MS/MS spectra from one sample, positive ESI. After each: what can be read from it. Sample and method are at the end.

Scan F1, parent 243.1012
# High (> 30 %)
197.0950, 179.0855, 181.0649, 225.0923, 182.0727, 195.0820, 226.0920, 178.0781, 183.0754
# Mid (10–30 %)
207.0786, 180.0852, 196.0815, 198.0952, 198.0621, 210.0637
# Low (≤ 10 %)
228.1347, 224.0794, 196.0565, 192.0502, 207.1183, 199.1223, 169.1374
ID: C15H15O3+; most likely C15H14O3 as [M+H]+. No structure assigned. Confidence 0.94. Retention 3.3 min.

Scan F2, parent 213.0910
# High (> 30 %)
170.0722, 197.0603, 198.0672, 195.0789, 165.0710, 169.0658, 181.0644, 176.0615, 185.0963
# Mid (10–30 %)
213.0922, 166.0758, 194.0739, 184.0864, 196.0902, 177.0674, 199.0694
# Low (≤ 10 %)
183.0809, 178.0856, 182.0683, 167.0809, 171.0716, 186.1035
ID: Assigned ions: 197.0603 C13H9O2+, 181.0644 C13H9O+. C14H13O2+; most likely C14H12O2 as [M+H]+. No structure assigned. Confidence 0.91. Retention 3.7 min.

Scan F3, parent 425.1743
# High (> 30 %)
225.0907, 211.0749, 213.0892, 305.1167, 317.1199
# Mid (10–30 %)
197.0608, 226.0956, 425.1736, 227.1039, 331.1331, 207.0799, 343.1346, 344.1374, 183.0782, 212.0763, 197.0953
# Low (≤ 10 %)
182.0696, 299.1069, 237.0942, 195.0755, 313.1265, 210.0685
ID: Composition C28H25O4+; not identified further. Confidence 0.94. Retention 3.7 min.

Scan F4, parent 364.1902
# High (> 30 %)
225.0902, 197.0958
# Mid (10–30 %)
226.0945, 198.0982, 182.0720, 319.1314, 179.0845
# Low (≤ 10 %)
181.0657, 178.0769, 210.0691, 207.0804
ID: Peaks explained: 319.1314 C21H19O3+, 225.0902 C15H13O2+, 197.0958 C14H13O+, 179.0845 C14H11+. Composition C23H26NO3+; not identified further. Likely class: Benzene and substituted derivatives. Confidence 0.96. Retention 3.8 min.

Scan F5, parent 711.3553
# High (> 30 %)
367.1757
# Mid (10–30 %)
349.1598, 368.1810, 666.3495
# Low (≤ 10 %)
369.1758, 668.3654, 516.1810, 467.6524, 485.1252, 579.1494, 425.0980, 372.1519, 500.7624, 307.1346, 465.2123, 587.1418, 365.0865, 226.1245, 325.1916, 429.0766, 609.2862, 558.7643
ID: Best formula C39H44F2N8O3 as [M+H]+; not identified further. Retention 3.9 min.

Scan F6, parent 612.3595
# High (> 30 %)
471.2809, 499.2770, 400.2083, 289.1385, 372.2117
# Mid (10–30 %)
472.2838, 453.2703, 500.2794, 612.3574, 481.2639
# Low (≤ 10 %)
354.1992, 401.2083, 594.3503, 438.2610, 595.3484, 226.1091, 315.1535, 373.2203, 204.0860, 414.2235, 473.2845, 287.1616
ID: C29H50N5O9+; most likely C29H49N5O9 as [M+H]+. No structure assigned. Likely class: Peptidomimetics. Confidence 0.99. Retention 4.0 min.

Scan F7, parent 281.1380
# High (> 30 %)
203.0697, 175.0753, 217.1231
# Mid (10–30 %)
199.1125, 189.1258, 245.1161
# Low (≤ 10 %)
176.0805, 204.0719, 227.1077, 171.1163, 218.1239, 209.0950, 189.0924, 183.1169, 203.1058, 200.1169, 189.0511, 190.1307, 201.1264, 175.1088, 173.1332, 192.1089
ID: C15H21O5+; most likely C15H20O5 as [M+H]+. No structure assigned. Likely class: Prenol lipids. Confidence 0.94. Retention 4.1 min.
Possible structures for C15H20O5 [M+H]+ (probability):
- Koningic acid, CC(C)C1CCC2(CO2)C2C(=O)OCC(C(=O)O)=CC12: 0.45
- CC(C)C1CCC2=C(C(=O)OC2)C1C=C(CO)C(=O)O: 0.35
- none of these: 0.20

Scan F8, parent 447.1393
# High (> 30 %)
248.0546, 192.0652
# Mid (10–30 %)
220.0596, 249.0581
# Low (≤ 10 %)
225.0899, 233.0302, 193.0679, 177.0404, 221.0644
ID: C21H23N2O9+; most likely C21H22N2O9 as [M+H]+. No structure assigned. Likely class: Coumarins and derivatives. Confidence 0.94. Retention 4.2 min.

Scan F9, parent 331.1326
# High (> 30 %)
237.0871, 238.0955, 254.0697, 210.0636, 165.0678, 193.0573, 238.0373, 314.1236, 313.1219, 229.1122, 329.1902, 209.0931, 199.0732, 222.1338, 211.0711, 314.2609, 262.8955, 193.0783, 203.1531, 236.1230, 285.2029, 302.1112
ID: Unknown. Retention 4.8 min.

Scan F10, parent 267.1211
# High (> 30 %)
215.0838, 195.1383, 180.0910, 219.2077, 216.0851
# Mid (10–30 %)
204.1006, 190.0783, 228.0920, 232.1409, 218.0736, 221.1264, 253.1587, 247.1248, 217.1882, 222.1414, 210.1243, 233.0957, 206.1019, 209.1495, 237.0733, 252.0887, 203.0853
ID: No annotation. Retention 5.9 min.

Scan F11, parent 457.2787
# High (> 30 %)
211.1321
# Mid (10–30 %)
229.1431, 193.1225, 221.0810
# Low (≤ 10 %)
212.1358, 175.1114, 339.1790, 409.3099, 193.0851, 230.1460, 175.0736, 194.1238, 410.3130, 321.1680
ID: Composition C24H41O8+; not identified further. Confidence 0.97. Retention 6.8 min.

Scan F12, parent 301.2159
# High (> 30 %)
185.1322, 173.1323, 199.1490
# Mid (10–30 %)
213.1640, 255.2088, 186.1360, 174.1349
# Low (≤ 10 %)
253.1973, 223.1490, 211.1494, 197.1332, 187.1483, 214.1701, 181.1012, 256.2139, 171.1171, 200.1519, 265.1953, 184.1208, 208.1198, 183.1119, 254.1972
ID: C20H29O2+; most likely C20H28O2 as [M+H]+. No structure assigned. Confidence 0.98. Retention 7.2 min.
Possible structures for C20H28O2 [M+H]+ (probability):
- dehydroabietic acid, CC(C)c1ccc2c(c1)CCC1C(C)(C(=O)O)CCCC21C: 0.06
- CC(C)c1ccc2c(c1)CC(O)C1C(C)(C=O)CCCC21C: 0.04
- CC(C)c1ccc2c(c1)CCC1C2(C)CCC(O)C1(C)C=O: 0.04
- none of these: 0.86

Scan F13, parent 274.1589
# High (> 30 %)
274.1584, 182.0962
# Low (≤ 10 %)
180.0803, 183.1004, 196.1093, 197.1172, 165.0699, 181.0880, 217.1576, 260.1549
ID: C20H20N+; most likely C20H19N as [M+H]+. No structure assigned. Confidence 0.97. Retention 7.4 min.

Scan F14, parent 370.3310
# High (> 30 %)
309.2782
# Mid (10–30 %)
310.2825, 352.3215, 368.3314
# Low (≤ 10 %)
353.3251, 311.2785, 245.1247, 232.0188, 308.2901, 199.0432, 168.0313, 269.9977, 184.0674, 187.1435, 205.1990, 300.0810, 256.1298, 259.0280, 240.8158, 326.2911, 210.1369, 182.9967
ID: Composition C22H44NO3+; not identified further. Confidence 0.99. Retention 7.6 min.

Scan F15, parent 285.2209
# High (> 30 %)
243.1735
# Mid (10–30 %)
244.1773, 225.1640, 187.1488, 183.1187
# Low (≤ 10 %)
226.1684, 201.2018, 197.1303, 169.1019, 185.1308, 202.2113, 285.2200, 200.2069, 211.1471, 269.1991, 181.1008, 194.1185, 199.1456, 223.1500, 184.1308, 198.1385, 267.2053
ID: Fragment formulas: 243.1735 C17H23O+, 225.1640 C17H21+, 187.1488 C14H19+, 169.1019 C13H13+. Composition C20H29O+; not identified further. Confidence 1.00. Retention 7.8 min.

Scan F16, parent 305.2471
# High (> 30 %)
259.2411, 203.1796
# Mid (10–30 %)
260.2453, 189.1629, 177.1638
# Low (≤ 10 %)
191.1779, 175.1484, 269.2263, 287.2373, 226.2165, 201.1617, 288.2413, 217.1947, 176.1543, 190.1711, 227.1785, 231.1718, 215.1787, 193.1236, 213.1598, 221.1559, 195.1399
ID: Composition C20H33O2+; not identified further. Confidence 1.00. Retention 8.1 min.

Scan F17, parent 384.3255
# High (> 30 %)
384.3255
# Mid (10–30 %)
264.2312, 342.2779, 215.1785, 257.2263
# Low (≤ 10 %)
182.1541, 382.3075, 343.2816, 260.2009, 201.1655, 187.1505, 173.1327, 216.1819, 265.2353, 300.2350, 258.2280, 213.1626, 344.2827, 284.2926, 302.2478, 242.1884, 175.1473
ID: Main product ions: 342.2779 C23H36NO+, 264.2312 C17H30NO+, 260.2009 C17H26NO+, 257.2263 C19H29+, 215.1785 C16H23+, 182.1541 C11H20NO+. C26H42NO+; most likely C26H41NO as [M+H]+. No structure assigned. Confidence 0.98. Retention 8.5 min.
Possible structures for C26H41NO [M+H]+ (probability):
- C=CC1(C)CC=C2C(CCC3C(C)(C(=O)NC4CCCCC4)CCCC23C)C1: 0.08
- C=CC1(C)CCC=C2C1CCC1C(C)(C(=O)NC3CCCCC3)CCCC21C: 0.05
- none of these: 0.87

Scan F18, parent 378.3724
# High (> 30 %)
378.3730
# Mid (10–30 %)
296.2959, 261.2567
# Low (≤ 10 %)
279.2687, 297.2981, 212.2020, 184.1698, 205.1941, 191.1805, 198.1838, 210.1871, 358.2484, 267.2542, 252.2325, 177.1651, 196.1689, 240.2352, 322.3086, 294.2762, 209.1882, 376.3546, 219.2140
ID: Assigned ions: 296.2959 C19H38NO+, 261.2567 C19H33+. C25H48NO+; most likely C25H47NO as [M+H]+. No structure assigned. Confidence 0.91. Retention 9.5 min.

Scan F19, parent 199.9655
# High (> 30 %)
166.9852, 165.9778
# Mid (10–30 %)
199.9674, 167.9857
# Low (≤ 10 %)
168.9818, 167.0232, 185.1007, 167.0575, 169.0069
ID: C7H6NS3+; most likely C7H5NS3 as [M+H]+. No structure assigned. Confidence 0.99. Retention 9.6 min.
Possible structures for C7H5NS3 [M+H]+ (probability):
- 2-(disulfanyl)-1,3-benzothiazole, SSc1nc2ccccc2s1: 0.38
- none of these: 0.62

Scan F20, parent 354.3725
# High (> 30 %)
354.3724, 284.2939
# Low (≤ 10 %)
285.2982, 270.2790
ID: C23H48NO+; most likely C23H47NO as [M+H]+. No structure assigned. Confidence 0.98. Retention 9.6 min.

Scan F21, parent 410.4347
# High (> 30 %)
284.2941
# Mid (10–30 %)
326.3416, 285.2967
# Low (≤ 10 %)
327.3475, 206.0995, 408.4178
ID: C27H56NO+; most likely C27H55NO as [M+H]+. No structure assigned. Likely class: Fatty Acyls. Confidence 0.97. Retention 10.5 min.
Possible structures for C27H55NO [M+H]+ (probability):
- N-nonyloctadecanamide, CCCCCCCCCCCCCCCCCC(=O)NCCCCCCCCC: 0.14
- N-(7-methyloctyl)octadecanamide, CCCCCCCCCCCCCCCCCC(=O)NCCCCCCC(C)C: 0.04
- none of these: 0.82

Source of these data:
Sample origin: Trachymyrmex septentrionalis fungus garden
Mass spectrometer: maXis
Study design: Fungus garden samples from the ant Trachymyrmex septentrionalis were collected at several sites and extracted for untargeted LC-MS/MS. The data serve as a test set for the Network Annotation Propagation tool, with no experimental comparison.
Method: C18 reversed phase, ESI, maXis Q-TOF
Material: fungus garden
Extract: dichloromethane/methanol
Study: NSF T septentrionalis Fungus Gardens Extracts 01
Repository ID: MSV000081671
